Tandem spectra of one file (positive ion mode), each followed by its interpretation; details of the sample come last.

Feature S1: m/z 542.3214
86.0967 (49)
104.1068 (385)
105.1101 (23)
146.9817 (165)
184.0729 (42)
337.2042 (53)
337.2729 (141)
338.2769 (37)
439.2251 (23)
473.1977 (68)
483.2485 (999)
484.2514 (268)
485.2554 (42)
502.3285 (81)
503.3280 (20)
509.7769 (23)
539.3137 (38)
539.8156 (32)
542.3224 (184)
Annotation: C26H50NNaO7P+; most likely C26H50NO7P as [M+Na]+. No structure assigned. Likely class: Glycerophospholipids. Retention time: 408 s.

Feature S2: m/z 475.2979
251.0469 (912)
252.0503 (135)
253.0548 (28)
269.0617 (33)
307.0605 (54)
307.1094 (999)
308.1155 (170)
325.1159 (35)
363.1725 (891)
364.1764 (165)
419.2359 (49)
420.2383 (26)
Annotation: C28H44O4P+; most likely C28H43O4P as [M+H]+. No structure assigned. Likely class: Organic phosphoric acids and derivatives. Retention time: 497 s.
Candidates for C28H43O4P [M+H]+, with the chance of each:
  0.30 bis(2,4-ditert-butylphenyl) hydrogen phosphate, CC(C)(C)c1ccc(OP(=O)(O)Oc2ccc(C(C)(C)C)cc2C(C)(C)C)c(C(C)(C)C)c1
  0.07 bis(2,6-ditert-butylphenyl) hydrogen phosphate, CC(C)(C)c1cccc(C(C)(C)C)c1OP(=O)(O)Oc1c(C(C)(C)C)cccc1C(C)(C)C
  0.04 CC(C)(C)CC(C)(C)c1ccc(OP(=O)(O)Oc2ccc(C(C)(C)CC(C)(C)C)cc2)cc1
  0.03 bis(3,5-ditert-butylphenyl) hydrogen phosphate, CC(C)(C)c1cc(OP(=O)(O)Oc2cc(C(C)(C)C)cc(C(C)(C)C)c2)cc(C(C)(C)C)c1
  0.56 something else

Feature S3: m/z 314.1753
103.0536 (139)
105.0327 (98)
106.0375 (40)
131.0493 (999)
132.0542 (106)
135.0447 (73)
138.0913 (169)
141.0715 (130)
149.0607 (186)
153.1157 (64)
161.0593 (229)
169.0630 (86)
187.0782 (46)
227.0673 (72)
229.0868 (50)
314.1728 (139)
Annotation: Ion formula C19H24NO3+; adduct and structure open. Likely class: Benzodioxoles. Retention time: 390 s.

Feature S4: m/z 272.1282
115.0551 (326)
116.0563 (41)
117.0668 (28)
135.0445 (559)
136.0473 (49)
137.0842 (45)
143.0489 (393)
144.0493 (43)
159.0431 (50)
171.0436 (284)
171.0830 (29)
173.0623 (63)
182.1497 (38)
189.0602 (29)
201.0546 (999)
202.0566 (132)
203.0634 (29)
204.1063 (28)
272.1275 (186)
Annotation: [M+H]+ of Piperyline (C16H17NO3); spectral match. c1cc(C=CC=CC(=O)N2CCCC2)cc2c1OCO2. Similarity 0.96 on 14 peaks. Retention time: 334 s.

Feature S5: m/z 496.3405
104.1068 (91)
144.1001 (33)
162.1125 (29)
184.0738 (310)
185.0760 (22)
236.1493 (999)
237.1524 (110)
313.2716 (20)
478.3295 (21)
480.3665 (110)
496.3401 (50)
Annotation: Level 3: LPC 16:0 | C24H50NO7P | [M+H]+. Retention time: 422 s.

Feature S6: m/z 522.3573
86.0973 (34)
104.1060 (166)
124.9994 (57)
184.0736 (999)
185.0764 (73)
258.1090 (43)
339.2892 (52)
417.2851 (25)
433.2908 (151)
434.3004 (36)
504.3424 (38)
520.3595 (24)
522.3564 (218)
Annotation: Level 3: LPC 18:1 | C26H52NO7P | [M+H]+. Retention time: 431 s.

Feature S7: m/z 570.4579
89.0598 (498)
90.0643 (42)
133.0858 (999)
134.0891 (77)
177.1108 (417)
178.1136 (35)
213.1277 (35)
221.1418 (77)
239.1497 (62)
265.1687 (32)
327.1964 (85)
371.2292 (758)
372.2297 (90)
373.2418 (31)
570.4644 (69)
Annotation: C29H64NO9+; most likely C29H60O9 as [M+NH4]+. No structure assigned. Likely class: Organooxygen compounds. Retention time: 486 s.
Candidates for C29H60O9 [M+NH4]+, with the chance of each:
  0.26 CCCCCCCCCCCC(C)OCCOCCOCCOCCOCCOCCOCCOCCO
  0.14 CCCCCCCCCCCCCOCCOCCOCCOCCOCCOCCOCCOCCO
  0.04 CCCCCCCCCCC(CC)OCCOCCOCCOCCOCCOCCOCCOCCO (in silico)
  0.03 CCCCCCC(CCCCCC)OCCOCCOCCOCCOCCOCCOCCOCCO (in silico)
  0.53 something else

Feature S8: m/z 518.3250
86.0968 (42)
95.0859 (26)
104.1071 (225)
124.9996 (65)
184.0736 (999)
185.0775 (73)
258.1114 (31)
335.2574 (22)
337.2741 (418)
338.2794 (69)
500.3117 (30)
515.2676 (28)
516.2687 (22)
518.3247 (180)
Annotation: LPC 18:3, C26H48NO7P, [M+H]+; lysophosphatidylcholine by its class-specific fragments. Retention time: 393 s.

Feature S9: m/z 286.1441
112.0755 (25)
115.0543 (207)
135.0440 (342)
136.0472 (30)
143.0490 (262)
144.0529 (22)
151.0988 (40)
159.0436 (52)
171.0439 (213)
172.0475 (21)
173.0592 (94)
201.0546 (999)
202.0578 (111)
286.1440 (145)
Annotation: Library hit: Piperine; C17H19NO3; [M+H]+; O=C(C=CC=Cc1ccc2c(c1)OCO2)N1CCCCC1. (Alkaloids and derivatives). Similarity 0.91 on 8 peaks. Retention time: 362 s.

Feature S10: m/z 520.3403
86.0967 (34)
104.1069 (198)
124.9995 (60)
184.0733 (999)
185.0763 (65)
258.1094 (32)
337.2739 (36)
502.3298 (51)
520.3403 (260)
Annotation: Level 3: LPC 18:2 | C26H50NO7P | [M+H]+. Double-bond position and branching are not determined. Retention time: 408 s.

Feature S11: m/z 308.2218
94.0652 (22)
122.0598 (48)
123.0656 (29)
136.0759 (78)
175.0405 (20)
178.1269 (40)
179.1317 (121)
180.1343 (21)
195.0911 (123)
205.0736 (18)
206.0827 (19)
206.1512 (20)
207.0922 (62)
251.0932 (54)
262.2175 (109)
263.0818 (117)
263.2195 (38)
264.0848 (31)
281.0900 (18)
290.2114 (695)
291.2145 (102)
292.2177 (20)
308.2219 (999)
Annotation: C18H30NO3+; most likely C18H29NO3 as [M+H]+. No structure assigned. Retention time: 283 s.
Candidates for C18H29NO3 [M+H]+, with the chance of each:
  0.07 CCCCCc1nc(CCCCCCCC(=O)O)ccc1O (in silico)
  0.04 1-hydroxy-12-(5-hydroxy-6-methylpyridin-2-yl)dodecan-6-one, Cc1nc(CCCCCCC(=O)CCCCCO)ccc1O
  0.89 something else

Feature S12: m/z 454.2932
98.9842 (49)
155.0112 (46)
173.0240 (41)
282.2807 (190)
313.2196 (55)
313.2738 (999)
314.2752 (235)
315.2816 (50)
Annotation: Fragments are those of a lysophosphatidylethanolamine. Mass fits LPE 16:0, C21H44NO7P, as [M+H]+. Retention time: 418 s.

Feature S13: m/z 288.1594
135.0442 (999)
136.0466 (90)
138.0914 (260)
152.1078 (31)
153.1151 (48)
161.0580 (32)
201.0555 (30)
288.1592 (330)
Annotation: Neutral formula C17H21NO3 ([M+H]+); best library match Piperanine, SMILES O1COc2ccc(CCC=CC(=O)N3CCCCC3)cc21. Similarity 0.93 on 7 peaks. Retention time: 357 s.

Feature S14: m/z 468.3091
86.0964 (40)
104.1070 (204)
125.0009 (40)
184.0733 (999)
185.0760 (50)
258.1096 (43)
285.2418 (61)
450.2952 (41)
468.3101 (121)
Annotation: Lipid: LPC 14:0 (C22H46NO7P, [M+H]+). Retention time: 385 s.

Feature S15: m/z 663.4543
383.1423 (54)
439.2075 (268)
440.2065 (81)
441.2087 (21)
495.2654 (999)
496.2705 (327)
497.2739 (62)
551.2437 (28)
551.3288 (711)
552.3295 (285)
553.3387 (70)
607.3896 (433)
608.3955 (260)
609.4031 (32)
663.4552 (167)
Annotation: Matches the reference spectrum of Tris(2,4-di-tert-butylphenyl)phosphate. Formula C42H63O4P, ion [M+H]+, structure CC(C)(C)c1ccc(OP(=O)(Oc2ccc(C(C)(C)C)cc2C(C)(C)C)Oc2ccc(C(C)(C)C)cc2C(C)(C)C)c(C(C)(C)C)c1. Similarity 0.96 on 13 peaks. Retention time: 708 s.

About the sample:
Source given for the study: food metagenome
MS platform: maXis
This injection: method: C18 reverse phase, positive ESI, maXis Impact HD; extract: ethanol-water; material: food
Title: GFOP - Food - Plate1-26;28
